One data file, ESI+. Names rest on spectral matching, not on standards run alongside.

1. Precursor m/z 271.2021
127.0756 3
128.1072 26 C7H14NO+ (loss of C7H13NO2)
145.1338 100 C7H17N2O+ (loss of C7H10O2)
146.1370 3
212.1651 3
229.1915 3
253.1916 33 C14H25N2O2+ (loss of H2O)
254.1952 3
271.2022 35 C14H27N2O3+ precursor
Result: Likely formula C14H26N2O3 ([M+H]+, ion C14H27N2O3+). Retention time: 139 s.
Ranked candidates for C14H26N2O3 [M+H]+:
CC(=O)CCCCC(=O)NCCCCCNC(C)=O (in silico): 19%
CC(=O)NCCCCCNC(=O)CCC(=O)C(C)C (in silico): 4%
something else: 77%

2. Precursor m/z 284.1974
112.0759 3
126.0916 8 C7H12NO+ (loss of C7H14N2O2)
128.1072 4 C7H14NO+ (loss of C7H12N2O2)
169.0975 2
197.1653 5 C11H21N2O+ (loss of C3H5NO2)
207.1495 2
224.1763 8 C12H22N3O+ (loss of C2H4O2)
225.1602 100 C12H21N2O2+ (loss of C2H5NO)
226.1638 7
242.1868 84 C12H24N3O2+ (loss of C2H2O)
243.1905 6
249.1027 2
256.2025 4
266.1869 5 C14H24N3O2+ (loss of H2O)
267.1133 7
284.1974 96 C14H26N3O3+ precursor
Result: Likely formula C14H25N3O3 ([M+H]+, ion C14H26N3O3+). Retention time: 140 s.
Ranked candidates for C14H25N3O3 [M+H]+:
CC(=O)NCCCCC1NC(=O)C(CC(C)C)NC1=O (in silico): 13%
something else: 87%

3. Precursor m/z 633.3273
101.0712 72 C4H9N2O+
102.0551 5 C4H8NO2+
110.0715 8 C5H8N3+
116.0709 4
120.0810 27 C8H10N+
129.1025 15 C6H13N2O+
130.0501 3
148.0608 21
181.0974 4 C9H13N2O2+
209.0927 8 C10H13N2O3+
229.1549 3
233.1654 60 C14H21N2O+
234.1691 6
242.1503 4
245.1138 100
246.1168 4
261.1605 32 C15H21N2O2+
262.1632 4
278.1868 4 C15H24N3O2+
355.1623 17 C15H23N4O6+
356.1461 4
389.2190 17
Result: Likely formula C30H44N6O9 ([M+H]+, ion C30H45N6O9+). Likely class: Polypeptides. Retention time: 142 s.
Ranked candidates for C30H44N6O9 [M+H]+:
CC(C)CC(NC(=O)C(N)Cc1ccccc1)C(=O)NC(CCC(N)=O)C(=O)N1CCCC1C(=O)NC(CCC(=O)O)C(=O)O (in silico): 10%
CCC(C)C(NC(=O)C(N)Cc1ccccc1)C(=O)NC(CCC(N)=O)C(=O)N1CCCC1C(=O)NC(CCC(=O)O)C(=O)O (in silico): 3%
something else: 87%

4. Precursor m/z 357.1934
116.0709 4
126.0917 6 C7H12NO+
129.1025 5 C6H13N2O+
130.0654 100 C9H8N+
131.0687 5
167.0819 5 C8H11N2O2+ (loss of C11H14N2O)
169.0975 9 C8H13N2O2+ (loss of C11H12N2O)
170.0605 8 C11H8NO+ (loss of C8H17N3O2)
184.1081 3
186.1241 15 C8H16N3O2+ (loss of C11H9NO)
188.1398 6 C8H18N3O2+ (loss of C11H7NO)
212.1191 3
226.1191 11 C10H16N3O3+ (loss of C9H9N)
228.1349 69 C10H18N3O3+ (loss of C9H7N)
229.1385 3
239.0370 3
257.0477 5
297.1718 5 C17H21N4O+ (loss of C2H4O2)
298.1557 26 C17H20N3O2+ (loss of C2H5NO)
315.1823 25 C17H23N4O2+ (loss of C2H2O)
320.1695 3
357.1932 51 C19H25N4O3+ precursor
Result: Likely formula C19H24N4O3 ([M+H]+, ion C19H25N4O3+). Retention time: 142 s.
Ranked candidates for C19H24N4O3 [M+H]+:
CC(=O)NCCCCC1NC(=O)C(Cc2c[nH]c3ccccc23)NC1=O (in silico): 16%
something else: 84%

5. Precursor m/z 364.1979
107.0858 5 C8H11+
121.1014 11 C9H13+
131.0858 8 C10H11+
149.0965 100 C10H13O+
150.0997 5
167.1070 91 C10H15O2+ (loss of C6H15NO6)
168.1103 5
185.1176 26 C10H17O3+ (loss of C6H13NO5)
Result: Likely formula C16H26O8 ([M+NH4]+, ion C16H30NO8+). Retention time: 145 s.

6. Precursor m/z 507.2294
116.0709 53 C5H10NO2+
120.0811 45 C8H10N+
129.1026 30 C6H13N2O+
136.0761 19 C8H10NO+
181.0976 41 C9H13N2O2+
217.1010 12
245.0961 77
245.1289 13 C14H17N2O2+
254.1291 11 C15H16N3O+
255.1136 41
263.1397 59 C14H19N2O3+
279.1348 10 C14H19N2O4+
283.1083 25
300.1351 22 C16H18N3O3+
310.1559 14 C18H20N3O2+ (loss of C6H15NO4S)
328.1665 69 C18H22N3O3+ (loss of C6H13NO3S)
374.1547 13
392.1649 100 C19H26N3O4S+ (loss of C5H9NO2)
393.1679 12
443.2299 31
489.2188 11 C24H33N4O5S+ (loss of H2O)
507.2279 18 C24H35N4O6S+ precursor
Result: Likely formula C24H34N4O6S ([M+H]+, ion C24H35N4O6S+). Likely class: Polypeptides. Retention time: 148 s.
Ranked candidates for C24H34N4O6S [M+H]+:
CS(=O)CCC(N)C(=O)N1CCCC1C(=O)NC(Cc1ccccc1)C(=O)N1CCCC1C(=O)O (in silico): 11%
something else: 89%

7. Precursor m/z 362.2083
110.0715 4 C5H8N3+
116.0708 3
120.0811 21 C8H10N+
129.1025 4
169.1340 5 C9H17N2O+ (loss of C10H11NO3)
188.0712 2
197.1288 3
215.1397 100 C10H19N2O3+ (loss of C9H9NO)
216.1436 4
217.1341 27 C13H17N2O+ (loss of C6H11NO3)
218.1374 4
245.1291 16 C14H17N2O2+ (loss of C5H11NO2)
246.1328 3
263.1397 22 C14H19N2O3+ (loss of C5H9NO)
362.2084 11 C19H28N3O4+ precursor
Result: Likely formula C19H27N3O4 ([M+H]+, ion C19H28N3O4+). Retention time: 153 s.
Ranked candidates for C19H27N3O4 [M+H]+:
Val-Pro-Phe, CC(C)C(N)C(=O)N1CCCC1C(=O)NC(Cc1ccccc1)C(=O)O: 49%
Val-Phe-Pro, CC(C)C(N)C(=O)NC(Cc1ccccc1)C(=O)N1CCCC1C(=O)O: 4%
Phe-Pro-Val, CC(C)C(NC(=O)C1CCCN1C(=O)C(N)Cc1ccccc1)C(=O)O: 4%
something else: 43%

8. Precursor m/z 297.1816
100.0395 6 C4H6NO2+ (loss of C11H19NO2)
113.0599 13 C6H9O2+ (loss of C9H16N2O2)
168.1023 11 C9H14NO2+ (loss of C6H11NO2)
185.1289 100 C9H17N2O2+ (loss of C6H8O2)
186.1322 5
279.1710 65 C15H23N2O3+ (loss of H2O)
280.1745 6
297.1815 37 C15H25N2O4+ precursor
Result: Likely formula C15H24N2O4 ([M+H]+, ion C15H25N2O4+). Retention time: 155 s.

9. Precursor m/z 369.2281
105.0702 2
107.0858 5 C8H11+
121.1015 13 C9H13+
131.0858 10 C10H11+
149.0965 100 C10H13O+
150.0998 6
167.1071 67 C10H15O2+
168.1105 4
185.1176 7 C10H17O3+ (loss of C10H16O3)
Result: The ion is C20H33O6+. Retention time: 160 s.

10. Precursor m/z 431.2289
110.0715 5 C5H8N3+
116.0708 49 C5H10NO2+
120.0811 100 C8H10N+
121.0843 5
129.1025 19 C6H13N2O+
141.1025 48 C7H13N2O+
143.1181 5 C7H15N2O+
159.0919 5 C10H11N2+
169.0976 98 C8H13N2O2+
188.0711 10 C11H10NO2+
201.1240 8 C9H17N2O3+
217.1341 12 C13H17N2O+
229.1552 6 C11H21N2O3+
245.1290 21 C14H17N2O2+ (loss of C8H14N2O3)
249.0873 13 C12H13N2O4+ (loss of C10H18N2O)
263.1396 40 C14H19N2O3+ (loss of C8H12N2O2)
288.1707 7 C16H22N3O2+ (loss of C6H9NO3)
310.1745 20 C15H24N3O4+ (loss of C7H7NO)
311.1782 7
316.1664 40 C17H22N3O3+ (loss of C5H9NO2)
360.1930 9 C19H26N3O4+ (loss of C3H5NO)
431.2299 8 C22H31N4O5+ precursor
Result: Likely formula C22H30N4O5 ([M+H]+, ion C22H31N4O5+). Likely class: Polypeptides. Retention time: 165 s.
Ranked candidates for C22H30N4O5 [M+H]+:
CC(N)C(=O)N1CCCC1C(=O)NC(Cc1ccccc1)C(=O)N1CCCC1C(=O)O (in silico): 22%
something else: 78%

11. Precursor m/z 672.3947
169.0974 7 C8H13N2O2+
183.1496 55 C10H19N2O+
201.1237 10 C9H17N2O3+
211.1445 50 C11H19N2O2+
229.1551 6 C11H21N2O3+
254.1868 8 C13H24N3O2+
272.1609 6
282.1818 55 C14H24N3O3+
294.1819 15 C15H24N3O3+
325.2242 8 C16H29N4O3+
351.2039 6 C17H27N4O4+
353.2192 28 C17H29N4O4+
365.2191 15
383.2299 12 C18H31N4O5+
401.2404 100
402.2431 9
454.3034 10
464.2879 29
472.2775 13 C21H38N5O7+
482.2983 20
535.3251 24
553.3354 13 C26H45N6O7+ (loss of C4H9NO3)
Result: Likely formula C30H53N7O10 ([M+H]+, ion C30H54N7O10+). Likely class: Polypeptides. Retention time: 167 s.

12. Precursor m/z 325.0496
116.0709 5
130.0654 5 C9H8N+ (loss of C4H5NO6S)
176.0168 8 C9H6NOS+ (loss of C4H7NO5)
204.0119 100 C10H6NO2S+ (loss of C3H7NO4)
205.0154 5
222.0224 47 C10H8NO3S+ (loss of C3H5NO3)
223.0256 2
245.0383 4
268.0280 29 C11H10NO5S+ (loss of C2H3NO)
279.0440 20 C12H11N2O4S+ (loss of CH2O2)
284.1398 3
325.0496 30 C13H13N2O6S+ precursor
Result: Likely formula C13H12N2O6S ([M+H]+, ion C13H13N2O6S+). Likely class: Carboxylic acids and derivatives. Retention time: 170 s.

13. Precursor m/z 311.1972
100.0394 3
109.0650 5 C7H9O+
127.0755 5 C7H11O2+ (loss of C9H16N2O2)
168.1022 8 C9H14NO2+ (loss of C7H13NO2)
185.1288 100 C9H17N2O2+ (loss of C7H10O2)
186.1321 5
293.1864 37 C16H25N2O3+ (loss of H2O)
294.1900 4
311.1970 35 C16H27N2O4+ precursor
Result: Ion formula probably C16H27N2O4+. Retention time: 171 s.

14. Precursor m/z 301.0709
130.0654 2
188.0710 3
189.0550 4
217.0501 100 C12H9O4+ (loss of C4H4O2)
218.0534 7
243.0293 5 C13H7O5+ (loss of C3H6O)
255.1133 2
259.0607 22 C14H11O5+ (loss of C2H2O)
283.0607 7 C16H11O5+ (loss of H2O)
283.1084 2
301.0713 22 C16H13O6+ precursor
Result: The ion is C16H13O6+. Retention time: 176 s.

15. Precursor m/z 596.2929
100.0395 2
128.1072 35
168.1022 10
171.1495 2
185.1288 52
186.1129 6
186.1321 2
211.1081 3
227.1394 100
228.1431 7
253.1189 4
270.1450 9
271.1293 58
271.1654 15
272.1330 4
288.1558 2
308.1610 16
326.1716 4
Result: Not annotated. Retention time: 177 s.

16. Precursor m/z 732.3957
101.0712 47 C4H9N2O+
102.0551 4
116.0708 5 C5H10NO2+
120.0811 18 C8H10N+
129.1026 7 C6H13N2O+
183.1132 4
199.1083 18 C9H15N2O3+
208.1085 4 C10H14N3O2+
209.0928 4
227.1031 68
229.1189 23
233.1654 34 C14H21N2O+
242.1501 4
247.1294 8
261.1604 26 C15H21N2O2+
326.1711 4
338.1357 6
344.1825 100
345.1867 8
389.2197 14
454.2304 19 C20H32N5O7+
732.3925 4 C35H54N7O10+ precursor
Result: Likely formula C35H53N7O10 ([M+H]+, ion C35H54N7O10+). Retention time: 181 s.

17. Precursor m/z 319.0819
125.0602 2 C7H9O2+ (loss of C9H6O5)
127.0393 10 C6H7O3+ (loss of C10H8O4)
151.0393 40 C8H7O3+ (loss of C8H8O4)
152.0424 2
153.0185 4 C7H5O4+ (loss of C9H10O3)
160.0431 4
188.0711 2
191.0706 5 C11H11O3+ (loss of C5H4O4)
193.0500 9 C10H9O4+ (loss of C6H6O3)
195.0293 5 C9H7O5+ (loss of C7H8O2)
217.0501 3 C12H9O4+ (loss of C4H6O3)
229.0980 2
241.0978 8
256.0973 5
259.0608 100 C14H11O5+ (loss of C2H4O2)
260.0640 9
283.1083 13
301.0714 32 C16H13O6+ (loss of H2O)
301.1184 2
302.0749 3
Result: Formula C16H14O7, ion [M+H]+. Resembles Octoketide 4b (Cc1cc(O)cc2c1C(=O)CC(O)(Cc1cc(=O)cc(O)o1)O2) but not peak for peak; possibly an isomer. Class: Organoheterocyclic compounds / Benzopyrans. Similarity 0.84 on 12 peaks. Retention time: 186 s.

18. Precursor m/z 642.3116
129.1025 2
504.2806 17 C25H38N5O6+ (loss of C7H6O3)
505.2856 2
522.2908 100 C25H40N5O7+ (loss of C7H4O2)
523.2937 15
559.1932 2
625.2209 15
642.3123 46 C32H44N5O9+ precursor
Result: The ion is C32H44N5O9+. This ion alone may not settle the call. Retention time: 190 s.

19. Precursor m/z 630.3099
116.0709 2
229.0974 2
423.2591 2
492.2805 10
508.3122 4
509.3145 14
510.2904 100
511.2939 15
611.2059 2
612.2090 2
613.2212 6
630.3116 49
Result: No annotation. Retention time: 190 s.

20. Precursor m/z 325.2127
100.0396 3
123.0807 13 C8H11O+
141.0913 3
168.1024 7 C9H14NO2+ (loss of C8H15NO2)
185.1289 100 C9H17N2O2+ (loss of C8H12O2)
186.1324 6
261.0427 6
284.0587 3
307.2023 19 C17H27N2O3+ (loss of H2O)
308.1608 4
308.2061 2
325.2130 37 C17H29N2O4+ precursor
Result: The ion is C17H29N2O4+. Retention time: 200 s.

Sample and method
Species: Streptomyces sp.
Acquired on: Q Exactive
Run details: material: culture extract; time: 14 days; method: C18 reversed phase, positive mode DDA, Q Exactive; medium: ISP-2 agar; extract: methanol
Project: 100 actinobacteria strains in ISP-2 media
